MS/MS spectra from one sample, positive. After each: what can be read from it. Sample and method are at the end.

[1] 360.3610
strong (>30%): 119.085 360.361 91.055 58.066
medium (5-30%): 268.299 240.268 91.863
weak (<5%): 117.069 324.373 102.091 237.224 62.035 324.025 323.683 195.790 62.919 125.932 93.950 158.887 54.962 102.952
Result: C25H46N+; most likely C25H46N as [M]+. No structure assigned. Likely class: Benzene and substituted derivatives. Estimated probability 0.96. Eluted at 3.5 min. CE 35.
Chance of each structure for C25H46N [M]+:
  (4-ethylphenyl)methyl-dimethyl-tetradecylazanium, CCCCCCCCCCCCCC[N+](C)(C)Cc1ccc(CC)cc1: 49%
  Cetalkonium, CCCCCCCCCCCCCCCC[N+](C)(C)Cc1ccccc1: 13%
  other: 38%
Annotated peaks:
  360.361 C25H46N+ precursor
  268.299 C18H38N+ loss of C7H8
  240.268 C16H34N+ loss of C9H12
  119.085 C9H11+
  117.069 C9H9+
  91.055 C7H7+
  58.066 C3H8N+

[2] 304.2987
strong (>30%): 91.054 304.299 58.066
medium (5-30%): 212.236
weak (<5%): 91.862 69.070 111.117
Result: [M]+ of C21H38N: Benzododecinium, CCCCCCCCCCCC[N+](C)(C)Cc1ccccc1, or an isomer much like it. Likely class: Benzene and substituted derivatives. Estimated probability 0.97. Eluted at 3.6 min. CE 35.
Chance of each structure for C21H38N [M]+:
  Benzododecinium, CCCCCCCCCCCC[N+](C)(C)Cc1ccccc1: 97%
  other: 3%
Annotated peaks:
  304.299 C21H38N+ precursor
  212.236 C14H30N+ loss of C7H8
  91.054 C7H7+
  58.066 C3H8N+

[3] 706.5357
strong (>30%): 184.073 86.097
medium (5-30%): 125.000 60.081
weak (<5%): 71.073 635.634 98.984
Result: Level 3: PC 30:0 | C38H76NO8P | [M+H]+. Eluted at 3.6 min. CE 35.
Annotated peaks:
  184.073 C5H15NO4P+
  125.000 C2H6O4P+
  86.097 C5H12N+
  60.081 C3H10N+

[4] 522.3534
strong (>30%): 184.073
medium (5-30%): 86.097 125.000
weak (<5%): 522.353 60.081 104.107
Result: [M+H]+ of LPC 18:1, C26H52NO7P (rule-based lipid annotation). Eluted at 3.6 min. CE 35.
Annotated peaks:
  522.353 C26H53NO7P+ precursor
  184.073 C5H15NO4P+
  125.000 C2H6O4P+
  86.097 C5H12N+

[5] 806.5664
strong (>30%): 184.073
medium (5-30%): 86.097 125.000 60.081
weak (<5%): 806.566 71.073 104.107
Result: phosphatidylcholine; PC 38:6; C46H80NO8P; [M+H]+. Sum composition; the individual chains are not resolved. Eluted at 3.7 min. CE 35.
Annotated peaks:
  806.566 C46H81NO8P+ precursor
  184.073 C5H15NO4P+
  125.000 C2H6O4P+
  86.097 C5H12N+
  60.081 C3H10N+

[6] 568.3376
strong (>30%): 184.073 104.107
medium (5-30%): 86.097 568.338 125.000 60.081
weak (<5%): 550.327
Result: Lipid: LPC 22:6 (C30H50NO7P, [M+H]+). Eluted at 3.7 min. CE 35.
Annotated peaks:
  568.338 C30H51NO7P+ precursor
  184.073 C5H15NO4P+
  125.000 C2H6O4P+
  104.107 C5H14NO+
  86.097 C5H12N+
  60.081 C3H10N+

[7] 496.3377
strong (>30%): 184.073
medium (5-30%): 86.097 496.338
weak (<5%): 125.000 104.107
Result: lysophosphatidylcholine; LPC 16:0; C24H50NO7P; [M+H]+. The spectrum gives chain length, not branching or attachment site. Eluted at 3.7 min. CE 35.
Annotated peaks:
  496.338 C24H51NO7P+ precursor
  184.073 C5H15NO4P+
  86.097 C5H12N+

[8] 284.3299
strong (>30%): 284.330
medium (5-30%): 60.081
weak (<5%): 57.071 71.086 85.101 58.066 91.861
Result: C19H42N+; most likely C19H42N as [M]+. No structure assigned. Likely class: Organonitrogen compounds. Estimated probability 1.00. Eluted at 3.7 min. CE 35.
Chance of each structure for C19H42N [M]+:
  cetrimonium, CCCCCCCCCCCCCCCC[N+](C)(C)C: 14%
  other: 86%
Annotated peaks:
  284.330 C19H42N+ precursor
  85.101 C6H13+ loss of C13H29N
  71.086 C5H11+
  60.081 C3H10N+
  58.066 C3H8N+
  57.071 C4H9+

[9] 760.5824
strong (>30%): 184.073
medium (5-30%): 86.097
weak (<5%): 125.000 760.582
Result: C42H83NO8P+; most likely C42H82NO8P as [M+H]+. No structure assigned. Likely class: Glycerophospholipids. Estimated probability 0.94. Eluted at 3.7 min. CE 35.
Annotated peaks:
  760.582 C42H83NO8P+ precursor
  184.073 C5H15NO4P+
  125.000 C2H6O4P+
  86.097 C5H12N+

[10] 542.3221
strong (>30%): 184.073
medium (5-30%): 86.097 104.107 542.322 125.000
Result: Level 3: LPC 20:5 | C28H48NO7P | [M+H]+. The chain is known only by its carbons and double bonds. Eluted at 3.8 min. CE 35.
Annotated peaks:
  542.322 C28H49NO7P+ precursor
  184.073 C5H15NO4P+
  125.000 C2H6O4P+
  104.107 C5H14NO+
  86.097 C5H12N+

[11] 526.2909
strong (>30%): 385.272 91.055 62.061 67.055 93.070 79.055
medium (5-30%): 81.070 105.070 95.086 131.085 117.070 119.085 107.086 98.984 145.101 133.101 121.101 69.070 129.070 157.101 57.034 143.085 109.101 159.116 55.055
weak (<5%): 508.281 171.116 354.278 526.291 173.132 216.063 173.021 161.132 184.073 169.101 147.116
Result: LPE 22:6, C27H44NO7P, [M+H]+; lysophosphatidylethanolamine by its class-specific fragments. Eluted at 3.8 min. CE 35.
Annotated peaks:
  526.291 C27H45NO7P+ precursor
  508.281 C27H43NO6P+ loss of H2O
  385.272 C25H37O3+ loss of C2H8NO4P
  354.278 C24H36NO+ loss of C3H9O6P
  171.116 C13H15+
  159.116 C12H15+
  157.101 C12H13+
  145.101 C11H13+
  143.085 C11H11+
  133.101 C10H13+
  131.085 C10H11+
  129.070 C10H9+
  121.101 C9H13+
  119.085 C9H11+
  117.070 C9H9+
  109.101 C8H13+
  107.086 C8H11+
  105.070 C8H9+
  98.984 H4O4P+
  95.086 C7H11+
  93.070 C7H9+
  91.055 C7H7+
  81.070 C6H9+
  79.055 C6H7+
  69.070 C5H9+
  67.055 C5H7+
  62.061 C2H8NO+
  57.034 C3H5O+
  55.055 C4H7+

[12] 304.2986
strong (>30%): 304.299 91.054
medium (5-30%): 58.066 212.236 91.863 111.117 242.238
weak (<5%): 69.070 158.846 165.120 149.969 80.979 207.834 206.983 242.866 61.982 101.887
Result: [M]+ of C21H38N: Benzododecinium, CCCCCCCCCCCC[N+](C)(C)Cc1ccccc1, or an isomer much like it. Likely class: Benzene and substituted derivatives. Estimated probability 0.93. Eluted at 3.8 min. CE 35.
Chance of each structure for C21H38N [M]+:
  Benzododecinium, CCCCCCCCCCCC[N+](C)(C)Cc1ccccc1: 93%
  other: 7%
Annotated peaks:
  304.299 C21H38N+ precursor
  212.236 C14H30N+ loss of C7H8
  111.117 C8H15+ loss of C13H23N
  91.054 C7H7+
  69.070 C5H9+
  58.066 C3H8N+

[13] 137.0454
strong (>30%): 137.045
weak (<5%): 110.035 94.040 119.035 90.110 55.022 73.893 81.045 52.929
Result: C5H5N4O+; most likely C5H4N4O as [M+H]+. No structure assigned. Estimated probability 0.96. Eluted at 3.8 min. CE 35.
Chance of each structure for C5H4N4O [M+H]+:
  Hypoxanthine, Oc1ncnc2nc[nH]c12: 33%
  Allopurinol, Oc1ncnc2n[nH]cc12: 9%
  3-hydroxyimidazo[4,5-b]pyrazine, On1cnc2nccnc21: 8%
  other: 50%
Annotated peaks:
  137.045 C5H5N4O+ precursor
  119.035 C5H3N4+ loss of H2O
  110.035 C4H4N3O+ loss of HCN
  94.040 C4H4N3+ loss of HNCO
  81.045 C4H5N2+ loss of CN2O

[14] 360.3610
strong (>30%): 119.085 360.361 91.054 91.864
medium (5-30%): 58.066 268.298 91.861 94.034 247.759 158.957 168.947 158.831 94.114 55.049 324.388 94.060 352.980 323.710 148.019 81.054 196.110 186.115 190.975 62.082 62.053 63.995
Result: Composition C25H46N+; not identified further. Likely class: Benzene and substituted derivatives. Estimated probability 0.98. Eluted at 3.8 min. CE 35.
Annotated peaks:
  360.361 C25H46N+ precursor
  119.085 C9H11+
  91.054 C7H7+
  58.066 C3H8N+

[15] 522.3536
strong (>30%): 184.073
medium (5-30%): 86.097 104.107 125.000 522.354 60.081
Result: Level 3: LPC 18:1 | C26H52NO7P | [M+H]+. Double-bond position and branching are not determined. Eluted at 3.8 min. CE 35.
Annotated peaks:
  522.354 C26H53NO7P+ precursor
  184.073 C5H15NO4P+
  125.000 C2H6O4P+
  104.107 C5H14NO+
  86.097 C5H12N+
  60.081 C3H10N+

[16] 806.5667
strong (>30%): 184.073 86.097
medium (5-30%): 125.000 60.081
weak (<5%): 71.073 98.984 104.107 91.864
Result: Level 3: PC 38:6 | C46H80NO8P | [M+H]+. Sum composition; the individual chains are not resolved. Eluted at 3.9 min. CE 35.
Annotated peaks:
  184.073 C5H15NO4P+
  125.000 C2H6O4P+
  86.097 C5H12N+
  60.081 C3H10N+

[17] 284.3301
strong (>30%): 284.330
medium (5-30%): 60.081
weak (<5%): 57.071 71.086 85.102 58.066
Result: C19H42N+; most likely C19H42N as [M]+. No structure assigned. Estimated probability 1.00. Eluted at 3.9 min. CE 35.
Chance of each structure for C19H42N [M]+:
  cetrimonium, CCCCCCCCCCCCCCCC[N+](C)(C)C: 14%
  other: 86%
Annotated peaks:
  284.330 C19H42N+ precursor
  85.102 C6H13+ loss of C13H29N
  71.086 C5H11+
  60.081 C3H10N+
  58.066 C3H8N+
  57.071 C4H9+

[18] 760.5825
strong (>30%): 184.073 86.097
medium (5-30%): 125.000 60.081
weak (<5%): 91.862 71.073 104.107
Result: PC 34:1, C42H82NO8P, [M+H]+; phosphatidylcholine by its class-specific fragments. Eluted at 3.9 min. CE 35.
Annotated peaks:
  184.073 C5H15NO4P+
  125.000 C2H6O4P+
  86.097 C5H12N+
  60.081 C3H10N+

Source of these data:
MS platform: Thermo Q Exactive Orbitrap
Method: HILIC, positive ion mode
Run type: pooled QC
This injection: sample source: Tectum; chromatography: HILIC; Thermo Accucore Amide HILIC (150 x 2.1mm, 2.6um); material: Eye tissue
Project: Metabolomic analysis of Axon Regeneration in Xenopus laevis Tectum
